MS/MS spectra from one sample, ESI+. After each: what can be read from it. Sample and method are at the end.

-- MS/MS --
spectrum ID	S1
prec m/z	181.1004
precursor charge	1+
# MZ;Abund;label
84.9598;0.03;
96.9952;0.10;
111.9683;0.11;
120.0475;0.10;C4H10NOS+ (loss of C2H7NO)
129.9789;0.05;
138.0582;0.05;C4H12NO2S+ (loss of C2H5N)
139.9629;0.02;
145.0792;0.19;C6H13N2S+ (loss of 2 H2O)
146.0632;1.00;C6H12NOS+ (loss of H2O + NH3)
152.9068;0.08;
157.9736;0.03;
163.0895;0.05;C6H15N2OS+ (loss of H2O)
164.0737;0.77;C6H14NO2S+ (loss of NH3)
181.1002;0.19;precursor
-> C6H17N2O2S+; most likely C6H16N2O2S as [M+H]+. No structure assigned. It comes off at 0.6 min.

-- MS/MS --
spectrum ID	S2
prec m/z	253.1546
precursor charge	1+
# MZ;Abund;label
105.0699;0.04;C8H9+
133.0648;0.10;C9H9O+
151.0754;0.21;C9H11O2+
163.0390;0.05;
163.0754;0.06;C10H11O2+ (loss of C3H10N2O)
165.0548;0.02;
165.0910;0.02;
176.1070;0.02;
181.0496;0.06;
192.1015;0.01;
208.0971;0.79;C11H14NO3+ (loss of C2H7N)
208.1331;1.00;C12H18NO2+ (loss of CH3NO)
221.1650;0.03;
253.1553;0.01;precursor
-> Tentative composition C13H21N2O3+. It comes off at 0.8 min.

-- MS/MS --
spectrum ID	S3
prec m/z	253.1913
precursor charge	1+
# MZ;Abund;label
105.0700;0.04;C8H9+
123.0805;0.02;
133.0648;0.09;C9H9O+
149.0597;0.02;
151.0754;0.19;C9H11O2+
163.0754;0.05;
165.0913;0.01;
180.1017;0.04;
192.1017;0.12;
194.1173;0.02;
208.0972;0.05;
208.1332;1.00;C12H18NO2+ (loss of C2H7N)
235.1091;0.02;
235.1449;0.01;
-> C14H25N2O2+; most likely C14H24N2O2 as [M+H]+. No structure assigned. Class: Benzene and substituted derivatives. It comes off at 1.1 min.

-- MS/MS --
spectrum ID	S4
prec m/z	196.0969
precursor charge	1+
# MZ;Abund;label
85.0286;0.04;C4H5O2+
87.0441;0.14;C4H7O2+
101.0597;0.06;C5H9O2+ (loss of C5H5NO)
113.9635;0.04;
119.0493;0.10;C8H7O+ (loss of C2H7NO2)
122.0601;0.04;C7H8NO+ (loss of C3H6O2)
129.0543;0.03;
147.0438;0.09;C9H7O2+ (loss of CH7NO)
147.0644;0.06;
151.0390;0.73;C8H7O3+ (loss of C2H7N)
165.0546;1.00;C9H9O3+ (loss of CH5N)
178.0860;0.48;C10H12NO2+ (loss of H2O)
178.1218;0.15;
196.0966;0.33;precursor
-> Composition C10H14NO3+; not identified further. It comes off at 1.2 min.
Candidates for C10H13NO3 [M+H]+, with the chance of each: N-Methyltyrosine, CNC(Cc1ccc(O)cc1)C(=O)O, p=0.20; other, p=0.80

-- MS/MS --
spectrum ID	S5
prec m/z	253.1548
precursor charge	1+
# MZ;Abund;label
133.0648;0.04;C9H9O+
147.0441;0.32;
149.0597;0.05;C9H9O2+
151.0754;0.12;C9H11O2+
162.0914;0.04;C10H12NO+ (loss of C3H9NO2)
180.1019;0.14;C10H14NO2+ (loss of C3H7NO)
190.0862;0.23;C11H12NO2+ (loss of C2H9NO)
192.1018;0.09;C11H14NO2+ (loss of C2H7NO)
194.1173;0.06;C11H16NO2+ (loss of C2H5NO)
208.0970;0.23;C11H14NO3+ (loss of C2H7N)
208.1330;0.28;C12H18NO2+ (loss of CH3NO)
235.1109;0.04;
235.1442;1.00;C13H19N2O2+ (loss of H2O)
253.1578;0.34;
-> Composition C13H21N2O3+; not identified further. It comes off at 1.6 min.

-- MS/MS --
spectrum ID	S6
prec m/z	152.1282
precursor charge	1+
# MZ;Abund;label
75.0443;0.01;
79.0545;0.01;
88.0043;0.02;
92.0495;0.01;
96.0445;0.01;
99.0806;0.04;
107.0492;0.21;
110.0601;0.04;
117.0910;1.00;C6H13O2+ (loss of H2O + NH3)
120.0444;0.10;
124.0757;0.02;
134.0598;0.02;
134.0965;0.01;
135.1015;0.34;C6H15O3+ (loss of NH3)
-> C6H18NO3+; most likely C6H14O3 as [M+NH4]+. No structure assigned. It comes off at 2.0 min.
Candidates for C6H14O3 [M+NH4]+, with the chance of each: Trimethylolpropane, CCC(CO)(CO)CO, p=0.25; 1,1'-oxydi-2-propanol, CC(O)COCC(C)O, p=0.13; 3-(3-hydroxypropoxy)propan-1-ol, OCCCOCCCO, p=0.03; other, p=0.59

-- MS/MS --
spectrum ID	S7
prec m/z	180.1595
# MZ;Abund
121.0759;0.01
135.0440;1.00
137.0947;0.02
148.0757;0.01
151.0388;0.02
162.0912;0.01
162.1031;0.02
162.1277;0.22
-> Unknown. It comes off at 2.0 min.

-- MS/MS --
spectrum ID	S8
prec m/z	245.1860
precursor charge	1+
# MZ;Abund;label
83.0857;0.05;C6H11+
100.1121;0.97;C6H14N+
101.0597;0.02;
111.0439;0.02;
117.1386;0.08;C6H17N2+
129.0545;0.01;
139.0865;0.01;
142.0497;0.01;
182.1543;0.01;
209.1648;0.23;C12H21N2O+ (loss of 2 H2O)
210.1489;0.04;
217.1343;0.02;
227.1753;0.11;C12H23N2O2+ (loss of H2O)
245.1861;1.00;precursor
-> C12H25N2O3+; most likely C12H24N2O3 as [M+H]+. No structure assigned. It comes off at 2.1 min.
Candidates for C12H24N2O3 [M+H]+, with the chance of each: 6-(6-aminohexylamino)-6-oxohexanoic acid, NCCCCCCNC(=O)CCCCC(=O)O (in silico), p=0.22; other, p=0.78

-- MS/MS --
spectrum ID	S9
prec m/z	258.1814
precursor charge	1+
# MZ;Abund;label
96.0807;0.11;C6H10N+
97.0649;0.01;
100.0757;0.06;C5H10NO+
111.0441;0.04;C6H7O2+
114.0913;1.00;C6H12NO+
128.0706;0.16;C6H10NO2+
131.1178;0.08;C6H15N2O+
178.1227;0.03;
194.0820;0.01;
206.1177;0.08;
213.1604;0.03;
224.1282;0.12;
241.1547;0.33;C12H21N2O3+ (loss of NH3)
258.1795;0.11;precursor
-> C12H24N3O3+; most likely C12H23N3O3 as [M+H]+. No structure assigned. It comes off at 2.1 min.
Candidates for C12H23N3O3 [M+H]+, with the chance of each: NC(=O)CCCCCNC(=O)CCCCC(N)=O (in silico), p=0.18; other, p=0.82

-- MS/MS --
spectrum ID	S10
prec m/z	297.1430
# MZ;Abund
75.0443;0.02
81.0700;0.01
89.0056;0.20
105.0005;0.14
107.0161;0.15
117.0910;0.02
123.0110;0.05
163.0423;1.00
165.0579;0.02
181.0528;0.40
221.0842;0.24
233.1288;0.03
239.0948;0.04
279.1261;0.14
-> No annotation. It comes off at 2.7 min.

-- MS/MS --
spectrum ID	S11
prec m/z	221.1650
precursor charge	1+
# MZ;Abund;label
79.0545;0.02;
91.0543;0.02;
105.0700;0.08;C8H9+
133.0647;0.07;C9H9O+ (loss of C4H12N2)
135.0804;0.04;C9H11O+ (loss of C4H10N2)
151.0754;0.09;
175.1231;0.05;C11H15N2+ (loss of C2H6O)
176.1071;0.03;
178.1226;1.00;C11H16NO+ (loss of C2H5N)
179.0813;0.12;
180.0656;0.03;
203.0824;0.03;
203.1179;0.17;
221.1665;0.29;precursor
-> Composition C13H21N2O+; not identified further. It comes off at 2.8 min.

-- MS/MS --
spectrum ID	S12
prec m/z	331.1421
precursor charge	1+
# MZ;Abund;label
117.0909;0.12;C6H13O2+
120.9953;0.17;C3H5O3S+
139.0059;1.00;C3H7O4S+
157.0165;0.11;C3H9O5S+
179.0373;0.01;
180.0325;0.01;
197.0477;0.15;C6H13O5S+
215.0582;0.01;
-> C12H27O8S+; most likely C12H26O8S as [M+H]+. No structure assigned. It comes off at 2.9 min.
Candidates for C12H26O8S [M+H]+, with the chance of each: CC(O)COC(C)COC(C)COCC(O)CS(=O)(=O)O (in silico), p=0.06; CC(CO)OCC(C)OCC(C)OCC(O)CS(=O)(=O)O (in silico), p=0.06; other, p=0.88

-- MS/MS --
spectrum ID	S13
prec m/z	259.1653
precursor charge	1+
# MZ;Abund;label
81.0336;0.02;
96.0807;0.08;C6H10N+
99.0439;0.02;
101.0597;0.03;
111.0440;0.03;
114.0913;1.00;C6H12NO+
128.0706;0.03;
131.1180;0.03;
178.1225;0.03;
197.0815;0.02;
199.1435;0.02;
206.1176;0.06;C12H16NO2+ (loss of 2 H2O + NH3)
224.1281;0.09;C12H18NO3+ (loss of H2O + NH3)
241.1547;0.18;C12H21N2O3+ (loss of H2O)
-> C12H23N2O4+; most likely C12H22N2O4 as [M+H]+. No structure assigned. Class: Fatty Acyls. It comes off at 2.9 min.
Candidates for C12H22N2O4 [M+H]+, with the chance of each: NC(=O)CCCCCNC(=O)CCCCC(=O)O (in silico), p=0.15; other, p=0.85

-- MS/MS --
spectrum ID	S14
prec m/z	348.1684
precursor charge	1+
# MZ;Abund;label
117.0910;0.34;C6H13O2+
120.9955;0.15;C3H5O3S+
139.0059;1.00;C3H7O4S+
157.0166;0.33;C3H9O5S+
197.0477;0.31;
215.0581;0.10;C6H15O6S+
267.0866;0.06;
273.1002;0.08;C9H21O7S+ (loss of C3H9NO)
295.0812;0.05;
295.1174;0.07;
313.0910;0.06;
313.1276;0.07;
330.1413;0.06;
331.1409;0.23;C12H27O8S+ (loss of NH3)
-> C12H30NO8S+; most likely C12H26O8S as [M+NH4]+. No structure assigned. It comes off at 2.9 min.
Candidates for C12H26O8S [M+NH4]+, with the chance of each: CC(O)COC(C)COC(C)COCC(O)CS(=O)(=O)O (in silico), p=0.05; CC(CO)OCC(C)OCC(C)OCC(O)CS(=O)(=O)O (in silico), p=0.05; other, p=0.90

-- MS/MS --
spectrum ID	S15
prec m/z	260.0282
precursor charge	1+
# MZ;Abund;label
168.9647;0.04;C7H6Br+ (loss of C3H9NO2)
196.9595;0.20;C8H6BrO+ (loss of C2H9NO)
198.9753;0.03;
214.9702;0.14;C8H8BrO2+ (loss of C2H7N)
242.0175;1.00;C10H13BrNO+ (loss of H2O)
260.0292;0.07;precursor
-> C10H15BrNO2+; most likely C10H14BrNO2 as [M+H]+. No structure assigned. It comes off at 3.2 min.
Candidates for C10H14BrNO2 [M+H]+, with the chance of each: CN(C)Cc1cc(Br)cc(CO)c1O (in silico), p=0.14; other, p=0.86

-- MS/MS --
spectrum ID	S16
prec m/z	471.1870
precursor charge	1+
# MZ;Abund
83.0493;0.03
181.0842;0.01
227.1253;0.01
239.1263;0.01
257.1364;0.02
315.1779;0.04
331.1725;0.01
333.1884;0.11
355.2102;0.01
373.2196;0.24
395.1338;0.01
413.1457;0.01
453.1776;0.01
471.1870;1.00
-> Unassigned. It comes off at 3.4 min.

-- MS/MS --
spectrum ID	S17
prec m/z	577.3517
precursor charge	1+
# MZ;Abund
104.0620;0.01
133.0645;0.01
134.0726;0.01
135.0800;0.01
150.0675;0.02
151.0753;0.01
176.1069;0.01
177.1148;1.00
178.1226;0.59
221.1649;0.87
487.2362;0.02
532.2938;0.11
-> Unknown. It comes off at 3.6 min.

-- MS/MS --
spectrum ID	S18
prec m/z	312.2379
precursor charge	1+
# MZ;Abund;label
75.0443;0.27;C3H7O2+
83.0492;0.06;C5H7O+
93.0546;0.06;C3H9O3+
99.0804;0.04;C6H11O+
111.0861;0.19;
115.0753;0.16;C6H11O2+
117.0909;0.83;C6H13O2+
133.0858;0.34;C6H13O3+
151.0964;0.11;C6H15O4+
173.1171;0.05;
175.1328;0.16;
191.1276;0.09;
267.1801;1.00;C12H27O6+ (loss of C2H7N)
284.1316;0.04;
-> C14H34NO6+; most likely C14H30O6 as [M+NH4]+. No structure assigned. It comes off at 3.7 min.

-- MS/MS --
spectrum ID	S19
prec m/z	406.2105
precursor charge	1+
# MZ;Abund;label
101.0961;0.03;
115.0753;0.06;C6H11O2+
117.0909;0.59;C6H13O2+
120.9953;0.21;C3H5O3S+
139.0058;1.00;C3H7O4S+
157.0164;0.13;C3H9O5S+
175.1328;0.16;C9H19O3+
179.0371;0.05;C6H11O4S+
197.0476;0.36;C6H13O5S+
215.0581;0.05;C6H15O6S+
255.0895;0.10;
273.1000;0.08;C9H21O7S+
313.1311;0.05;C12H25O7S+ (loss of C3H11NO2)
389.1838;0.08;C15H33O9S+ (loss of NH3)
-> C15H36NO9S+; most likely C15H32O9S as [M+NH4]+. No structure assigned. It comes off at 3.9 min.
Candidates for C15H32O9S [M+NH4]+, with the chance of each: CC(CO)OCC(C)OCC(C)OCC(C)OCC(O)CS(=O)(=O)O (in silico), p=0.06; CC(O)COC(C)COC(C)COC(C)COCC(O)CS(=O)(=O)O (in silico), p=0.04; other, p=0.90

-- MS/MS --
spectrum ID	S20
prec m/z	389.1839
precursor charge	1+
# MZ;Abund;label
97.0648;0.01;
99.0804;0.03;
101.0961;0.02;
115.0754;0.04;
117.0909;0.37;C6H13O2+
120.9953;0.27;C3H5O3S+
139.0059;1.00;C3H7O4S+
157.0165;0.11;C3H9O5S+
175.1328;0.06;C9H19O3+
179.0372;0.04;
195.0321;0.02;
197.0477;0.23;C6H13O5S+
215.0583;0.02;
255.0899;0.03;
-> C15H33O9S+; most likely C15H32O9S as [M+H]+. No structure assigned. It comes off at 3.9 min.

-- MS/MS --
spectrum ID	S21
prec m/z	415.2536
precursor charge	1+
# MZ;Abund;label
75.0443;0.37;C3H7O2+
87.0442;0.12;C4H7O2+
89.0597;1.00;C4H9O2+
97.0647;0.09;C6H9O+
113.0597;0.12;C6H9O2+
115.0751;0.18;C6H11O2+
117.0908;0.18;C6H13O2+
129.0545;0.10;C6H9O3+
131.0702;0.22;C6H11O3+
133.0858;0.86;C6H13O3+
149.0814;0.13;C6H13O4+
177.1130;0.12;C8H17O4+
207.1228;0.08;C9H19O5+
212.0986;0.12;
-> C18H39O10+; most likely C18H38O10 as [M+H]+. No structure assigned. It comes off at 3.9 min.

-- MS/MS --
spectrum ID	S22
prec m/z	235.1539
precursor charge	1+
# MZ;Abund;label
75.0443;0.02;
81.0701;0.02;
83.0492;1.00;C5H7O+
85.0648;0.07;C5H9O+
86.0965;0.07;
87.0441;0.06;C4H7O2+
101.0597;0.12;C5H9O2+
127.0753;0.03;
129.0908;0.03;
141.0909;0.12;C8H13O2+ (loss of C3H10O3)
159.1015;0.08;C8H15O3+ (loss of C3H8O2)
203.1180;0.01;
235.1509;0.04;
-> Composition C11H23O5+; not identified further. It comes off at 3.9 min.

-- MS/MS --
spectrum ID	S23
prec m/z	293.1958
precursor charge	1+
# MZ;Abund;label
81.0700;0.04;
83.0493;1.00;C5H7O+
85.0285;0.02;
85.0649;0.08;C5H9O+
87.0441;0.08;C4H7O2+
99.0441;0.02;
101.0598;0.04;C5H9O2+
127.0753;0.08;C7H11O2+
129.0910;0.06;C7H13O2+
141.0909;0.22;C8H13O2+
143.0702;0.03;
143.1067;0.02;
159.1016;0.02;
275.1385;0.02;
-> C14H29O6+; most likely C14H28O6 as [M+H]+. No structure assigned. It comes off at 3.9 min.

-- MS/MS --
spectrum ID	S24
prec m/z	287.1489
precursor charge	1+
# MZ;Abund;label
79.0544;0.13;C6H7+
83.0493;0.76;C5H7O+
87.0441;0.54;C4H7O2+
93.0699;0.16;C7H9+
95.0491;0.11;C6H7O+
95.0855;0.11;C7H11+
97.0648;0.64;C6H9O+
109.0648;0.11;C7H9O+
111.0804;0.11;C7H11O+
125.0597;0.75;C7H9O2+
127.0753;1.00;C7H11O2+
139.0753;0.18;C8H11O2+
143.0702;0.34;C7H11O3+
287.1448;0.16;
-> Composition C14H23O6+; not identified further. It comes off at 4.0 min.

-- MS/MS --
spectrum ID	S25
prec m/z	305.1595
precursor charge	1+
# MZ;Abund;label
79.0544;0.10;C6H7+
81.0701;0.09;C6H9+
83.0493;0.65;C5H7O+
87.0441;0.44;C4H7O2+
93.0699;0.12;C7H9+
97.0648;0.55;C6H9O+
111.0804;0.09;C7H11O+
113.0597;0.12;C6H9O2+
125.0597;0.96;C7H9O2+
127.0753;1.00;C7H11O2+
129.0546;0.16;C6H9O3+
139.0753;0.18;C8H11O2+
143.0702;0.53;C7H11O3+
199.0964;0.26;C10H15O4+
-> Tentative composition C14H25O7+. It comes off at 4.0 min.

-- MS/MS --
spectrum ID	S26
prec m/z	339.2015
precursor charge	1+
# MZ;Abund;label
75.0443;0.08;C3H7O2+
81.0700;0.13;C6H9+
83.0492;0.91;C5H7O+
85.0649;0.22;C5H9O+
87.0441;0.39;C4H7O2+
99.0440;1.00;C5H7O2+
101.0597;0.43;C5H9O2+
127.0753;0.42;C7H11O2+
129.0909;0.11;C7H13O2+
141.0909;0.11;C8H13O2+
157.0860;0.09;C8H13O3+
159.1016;0.13;C8H15O3+
189.1120;0.19;C9H17O4+
339.2004;0.20;precursor
-> C15H31O8+; most likely C15H30O8 as [M+H]+. No structure assigned. It comes off at 4.2 min.

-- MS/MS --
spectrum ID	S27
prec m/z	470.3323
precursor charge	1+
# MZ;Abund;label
81.0700;0.02;C6H9+
83.0493;0.17;C5H7O+
84.0525;0.02;
84.0809;0.05;C5H10N+
85.0648;0.01;
87.0441;0.03;C4H7O2+
101.0597;0.03;C5H9O2+
102.0913;0.31;C5H12NO+
120.1019;0.01;
127.0754;0.02;C7H11O2+
141.0908;0.01;C8H13O2+
160.1331;0.02;C8H18NO2+
452.3217;0.05;C22H46NO8+ (loss of H2O)
470.3322;1.00;precursor
-> The ion is best explained as C22H48NO9+. It comes off at 4.3 min.

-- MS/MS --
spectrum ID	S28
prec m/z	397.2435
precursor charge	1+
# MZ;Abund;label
75.0443;0.58;C3H7O2+
87.0441;0.20;C4H7O2+
97.0648;0.15;C6H9O+
115.0753;0.50;C6H11O2+
117.0910;1.00;C6H13O2+
129.0546;0.34;C6H9O3+
131.0702;0.57;C6H11O3+
149.0808;0.38;C6H13O4+
175.1329;0.23;C9H19O3+
187.0962;0.14;C9H15O4+
205.1067;0.19;C9H17O5+
223.1174;0.17;C9H19O6+
263.1494;0.22;C12H23O6+
397.2438;0.32;precursor
-> C18H37O9+; most likely C18H36O9 as [M+H]+. No structure assigned. It comes off at 4.4 min.

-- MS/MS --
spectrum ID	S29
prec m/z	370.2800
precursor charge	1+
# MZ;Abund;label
75.0443;0.18;C3H7O2+
83.0492;0.14;C5H7O+
97.0648;0.06;C6H9O+
99.0804;0.08;C6H11O+
115.0753;0.22;C6H11O2+
117.0910;1.00;C6H13O2+
133.0858;0.26;C6H13O3+
173.1172;0.09;C9H17O3+
175.1328;0.38;C9H19O3+
191.1276;0.12;C9H19O4+
209.1384;0.06;C9H21O5+
233.1749;0.07;
249.1697;0.06;
325.2221;0.66;C15H33O7+ (loss of C2H7N)
-> C17H40NO7+; most likely C17H36O7 as [M+NH4]+. No structure assigned. It comes off at 4.6 min.

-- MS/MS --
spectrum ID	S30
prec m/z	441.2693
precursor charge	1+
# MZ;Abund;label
75.0443;0.11;C3H7O2+
81.0700;0.15;C6H9+
83.0493;1.00;C5H7O+
85.0649;0.08;C5H9O+
87.0441;0.18;C4H7O2+
99.0441;0.07;C5H7O2+
101.0597;0.15;C5H9O2+
109.0647;0.06;C7H9O+
113.0597;0.06;C6H9O2+
127.0753;0.33;C7H11O2+
129.0909;0.11;C7H13O2+
141.0909;0.23;C8H13O2+
159.1016;0.09;C8H15O3+
441.2714;0.15;precursor
-> C20H41O10+; most likely C20H40O10 as [M+H]+. No structure assigned. It comes off at 4.6 min.

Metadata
Source given for the study: environmental samples
Acquired on: Q Exactive
Preparation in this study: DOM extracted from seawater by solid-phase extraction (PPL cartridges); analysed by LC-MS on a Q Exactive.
Extract: solid-phase extraction (PPL)
Material: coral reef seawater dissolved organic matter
Setting: coral reef
Method: Q Exactive LC-MS
Dataset: DOM - Curacao Coral Reef
MassIVE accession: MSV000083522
